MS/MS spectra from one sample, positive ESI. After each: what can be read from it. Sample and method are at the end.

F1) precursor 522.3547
tall [> 20 %]: 184.073 [C5H15NO4P+] 104.107 [C5H14NO+] | medium [5–20 %]: 86.096 [C5H12N+] 522.356 [C26H53NO7P+ (precursor)] 125.000 [C2H6O4P+] 60.081 [C3H10N+] | short [≤ 5 %]: 504.345
What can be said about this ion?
[M+H]+ of LPC 18:1, C26H52NO7P (rule-based lipid annotation). Double-bond position and branching are not determined. Retention time: 384 s.

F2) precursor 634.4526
tall [> 20 %]: 89.060 [C4H9O2+ from *CCOCCO] 133.086 71.086 [C5H11+ from *CCCCC] 291.231 [C19H31O2+ from *CCOCCOc1ccc(CCCCCCCCC)cc1] 85.101 [C6H13+ from *CCCCCC] | medium [5–20 %]: 121.065 [C8H9O+] 247.205 [C17H27O+ from *CCOc1ccc(CCCCCCCCC)cc1] 87.044 [C4H7O2+] 177.112 [C8H17O4+ from *CCOCCOCCOCCO] 57.070 [C4H9+ from *CCCC] 165.091 [C10H13O2+] 147.080 [C10H11O+] 131.070 [C6H11O3+] 149.096 [C10H13O+]
What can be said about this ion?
Putatively Nonoxynol-9 (C33H60O10, [M+NH4]+): C(COCCOCCOCCOCCOCCOCCOCCOc1ccc(CCCCCCCCC)cc1)OCCO. (Benzenoids / Phenol ethers). Retention time: 404 s.

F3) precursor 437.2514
tall [> 20 %]: 437.249 [C22H38NaO7+ (precursor)] 377.230 [C20H34NaO5+ (loss of C2H4O2)] 317.208 [C18H30NaO3+] | medium [5–20 %]: 199.169 [C12H23O2+] 418.380 95.086 [C7H11+] 227.201 [C14H27O2+] 81.070 [C6H9+] 93.070 [C7H9+] 107.085 [C8H11+] 217.195 [C16H25+] 235.205 [C16H27O+] 378.233 121.101 [C9H13+]
What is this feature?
Likely formula C22H38O7 ([M+Na]+, ion C22H38NaO7+). Retention time: 383 s.

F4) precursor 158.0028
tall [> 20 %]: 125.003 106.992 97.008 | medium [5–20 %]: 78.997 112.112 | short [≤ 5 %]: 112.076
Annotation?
No confident match or formula. Retention time: 382 s.

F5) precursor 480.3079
tall [> 20 %]: 339.290 [C21H39O3+] 62.060 [C2H8NO+] | medium [5–20 %]: 95.085 [C7H11+] 308.294 [C20H38NO+] 69.070 [C5H9+] 81.070 [C6H9+] 83.086 [C6H11+] 155.010 [C3H8O5P+] 340.293 97.101 [C7H13+] 109.101 [C8H13+] 67.055 [C5H7+] 121.101 [C9H13+] | short [≤ 5 %]: 265.252 [C18H33O+]
Identity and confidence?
Lipid: LPE 18:1 (C23H46NO7P, [M+H]+). The chain is known only by its carbons and double bonds. Retention time: 378 s.

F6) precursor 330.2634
tall [> 20 %]: 76.039 [C2H6NO2+] | medium [5–20 %]: 312.253 [C18H34NO3+ (loss of H2O)] 97.101 [C7H13+] 81.070 [C6H9+] 83.086 [C6H11+] 121.101 [C9H13+] 69.070 [C5H9+] 135.117 [C10H15+] 149.132 [C11H17+] 95.085 [C7H11+] 109.101 [C8H13+] 57.070 [C4H9+] 107.085 [C8H11+] 219.211 [C16H27+]
Annotation?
Putatively 3-hydroxyhexadecanoyl glycine (C18H35NO4, [M+H]+): CCCCCCCCCCCCCC(O)CC(=O)NCC(=O)O The spectrum does not place double bonds or branches. Belongs to Organic acids and derivatives / Carboxylic acids and derivatives. Retention time: 381 s.

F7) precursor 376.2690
tall [> 20 %]: 123.117 [C9H15+] 109.101 [C8H13+] 95.086 [C7H11+] 179.179 [C13H23+] 97.101 [C7H13+] 81.070 [C6H9+] 83.086 [C6H11+] | medium [5–20 %]: 67.055 [C5H7+] 137.132 [C10H17+] 55.055 [C4H7+] 69.070 [C5H9+] | short [≤ 5 %]: 124.120 239.201 110.105
What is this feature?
Likely formula C19H34O6 ([M+NH4]+, ion C19H38NO6+). Retention time: 386 s.
Ranked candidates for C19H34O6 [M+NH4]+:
  (8,10-diacetyloxy-5,7,9-trimethyldecyl) acetate, CC(=O)OCCCCC(C)CC(C)C(OC(C)=O)C(C)COC(C)=O 0.08
  2,2-bis(acetyloxymethyl)undecyl acetate, CCCCCCCCCC(COC(C)=O)(COC(C)=O)COC(C)=O 0.06
  CCCCCCCCCCC(OC(C)=O)C(COC(C)=O)OC(C)=O (in silico) 0.03
  none of these 0.83

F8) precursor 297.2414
tall [> 20 %]: 169.122 [C10H17O2+] 81.070 [C6H9+] 95.086 [C7H11+] 109.101 [C8H13+] 67.055 [C5H7+] 279.232 [C18H31O2+ (loss of H2O)] 123.117 [C9H15+] 57.070 [C4H9+] 183.138 [C11H19O2+] 135.117 [C10H15+] 69.070 [C5H9+] 121.101 [C9H13+] 232.928 | medium [5–20 %]: 93.070 [C7H9+]
What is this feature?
Ion formula C18H33O3+; adduct and structure open. Retention time: 403 s.

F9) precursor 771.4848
tall [> 20 %]: 771.487 [C39H72NaO13+ (precursor)] 89.060 [C4H9O2+] | medium [5–20 %]: 133.086 87.044 [C4H7O2+] 111.042 [C4H8NaO2+] 199.094 [C8H16NaO4+] 155.068 [C6H12NaO3+] 71.086 [C5H11+] 243.120 [C10H20NaO5+] 171.063 [C6H12NaO4+] 57.070 [C4H9+] 331.172 [C14H28NaO7+] 287.146 [C12H24NaO6+] | short [≤ 5 %]: 177.112 [C8H17O4+]
Annotation?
Likely formula C39H72O13 ([M+Na]+, ion C39H72NaO13+). Retention time: 400 s.
Ranked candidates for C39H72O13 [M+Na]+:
  CCCCCCC(C)(C)c1ccc(OCCOCCOCCOCCOCCOCCOCCOCCOCCOCCOCCOCCO)cc1 0.14
  CCCCCCCCCc1ccc(OCCOCCOCCOCCOCCOCCOCCOCCOCCOCCOCCOCCO)cc1 0.11
  none of these 0.75

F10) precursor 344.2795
tall [> 20 %]: 76.040 [C2H6NO2+] 89.060 133.086 | medium [5–20 %]: 326.269 [C19H36NO3+ (loss of H2O)] 121.101 [C9H13+] 81.070 [C6H9+] 95.086 [C7H11+] 97.101 [C7H13+] 327.201 69.070 [C5H9+] 83.086 [C6H11+] 135.117 [C10H15+] 303.154 284.294
Annotation?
Ion formula C19H38NO4+; adduct and structure open. Class: Carboxylic acids and derivatives. Retention time: 402 s.

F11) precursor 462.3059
tall [> 20 %]: 95.085 [C7H11+] 205.195 [C15H25+] 109.101 [C8H13+] 149.132 [C11H17+] 135.117 [C10H15+] 81.070 [C6H9+] 227.201 [C14H27O2+] 121.101 [C9H13+] 123.117 [C9H15+] 67.055 [C5H7+] 93.070 [C7H9+] 107.085 [C8H11+] 71.086 [C5H11+] 89.060 [C4H9O2+]
Best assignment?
Likely formula C23H40O8 ([M+NH4]+, ion C23H44NO8+). Class: Carboxylic acids and derivatives. Retention time: 397 s.

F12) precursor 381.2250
tall [> 20 %]: 321.204 [C17H30NaO4+ (loss of C2H4O2)] 381.225 [C19H34NaO6+ (precursor)] 363.301 167.082 261.182 [C15H26NaO2+] | medium [5–20 %]: 179.180 [C13H23+] 123.117 [C9H15+] 109.101 [C8H13+] 95.086 [C7H11+] 81.070 [C6H9+] 322.207 | short [≤ 5 %]: 322.273 137.133 [C10H17+] 97.101 [C7H13+]
What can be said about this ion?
Likely formula C19H34O6 ([M+Na]+, ion C19H34NaO6+). Retention time: 380 s.

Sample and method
Species: Homo sapiens
MS platform: Q Exactive
Study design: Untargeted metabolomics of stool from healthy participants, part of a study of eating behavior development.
Method: C18 RP-UHPLC, Q Exactive, positive mode
Clinical group: healthy
Extract: ethanol-water (9:1)
Material: stool
Project: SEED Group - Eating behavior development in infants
